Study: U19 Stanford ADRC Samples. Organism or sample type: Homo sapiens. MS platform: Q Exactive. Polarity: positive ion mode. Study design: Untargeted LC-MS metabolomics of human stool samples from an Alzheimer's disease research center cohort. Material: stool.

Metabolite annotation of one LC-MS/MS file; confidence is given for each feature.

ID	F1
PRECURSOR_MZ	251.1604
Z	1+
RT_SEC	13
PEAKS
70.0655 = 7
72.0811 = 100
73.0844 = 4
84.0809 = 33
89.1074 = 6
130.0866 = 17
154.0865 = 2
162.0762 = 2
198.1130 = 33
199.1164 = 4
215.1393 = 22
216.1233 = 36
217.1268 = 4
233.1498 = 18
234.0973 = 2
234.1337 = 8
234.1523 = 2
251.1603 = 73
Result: Ion C10H23N2O5+, likely [M+H]+ of C10H22N2O5; structure open.
Chance of each structure for C10H22N2O5 [M+H]+: NCCCCNCC(=O)C(O)C(O)C(O)CO (in silico) (0.05); NCCCCNCC1(O)OC(CO)C(O)C1O (in silico) (0.04); NCCCCNCC1(O)OCC(O)C(O)C1O (in silico) (0.03); not listed (0.88)
Annotated peaks: m/z 70.0655 C4H8N+; m/z 72.0811 C4H10N+; m/z 84.0809 C5H10N+; m/z 89.1074 C4H13N2+; m/z 130.0866 C6H12NO2+; m/z 198.1130 C10H16NO3+ (2 H2O + NH3 lost); m/z 215.1393 C10H19N2O3+ (2 H2O lost); m/z 216.1233 C10H18NO4+ (H2O + NH3 lost); m/z 233.1498 C10H21N2O4+ (H2O lost); m/z 234.1337 C10H20NO5+ (NH3 lost); m/z 251.1603 C10H23N2O5+ (precursor)

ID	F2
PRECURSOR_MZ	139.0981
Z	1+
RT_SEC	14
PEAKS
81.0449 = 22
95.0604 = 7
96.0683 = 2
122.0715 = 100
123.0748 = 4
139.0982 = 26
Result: Ion C6H11N4+, likely [M+H]+ of C6H10N4; structure open.
Chance of each structure for C6H10N4 [M+H]+: Cc1ncc(CN)c(N)n1 (0.41); N=C(N)CCc1cnc[nH]1 (in silico) (0.06); not listed (0.53)
Annotated peaks: m/z 81.0449 C4H5N2+ (C2H6N2 lost); m/z 95.0604 C5H7N2+ (CH4N2 lost); m/z 122.0715 C6H8N3+ (NH3 lost); m/z 139.0982 C6H11N4+ (precursor)

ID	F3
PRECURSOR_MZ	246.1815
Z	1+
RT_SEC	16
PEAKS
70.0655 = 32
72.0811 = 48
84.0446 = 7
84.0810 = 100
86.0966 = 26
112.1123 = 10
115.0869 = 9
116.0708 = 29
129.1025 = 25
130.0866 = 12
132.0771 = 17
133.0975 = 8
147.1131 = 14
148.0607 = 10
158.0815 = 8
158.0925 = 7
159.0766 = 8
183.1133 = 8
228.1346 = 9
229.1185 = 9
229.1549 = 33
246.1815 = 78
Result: Ion C11H24N3O3+, likely [M+H]+ of C11H23N3O3; structure open. Likely class: Carboxylic acids and derivatives.
Chance of each structure for C11H23N3O3 [M+H]+: N8-succinylspermidine, NCCCNCCCCNC(=O)CCC(=O)O (0.45); not listed (0.55)
Annotated peaks: m/z 70.0655 C4H8N+; m/z 72.0811 C4H10N+; m/z 84.0446 C4H6NO+; m/z 84.0810 C5H10N+; m/z 86.0966 C5H12N+; m/z 112.1123 C7H14N+; m/z 115.0869 C5H11N2O+; m/z 116.0708 C5H10NO2+; m/z 129.1025 C6H13N2O+; m/z 130.0866 C6H12NO2+; m/z 132.0771 C4H10N3O2+; m/z 133.0975 C5H13N2O2+; m/z 147.1131 C6H15N2O2+ (C5H9NO lost); m/z 158.0815 C7H12NO3+ (C4H12N2 lost); m/z 158.0925 C6H12N3O2+ (C5H12O lost); m/z 159.0766 C6H11N2O3+ (C5H13N lost); m/z 183.1133 C9H15N2O2+ (C2H9NO lost); m/z 229.1549 C11H21N2O3+ (NH3 lost); m/z 246.1815 C11H24N3O3+ (precursor)
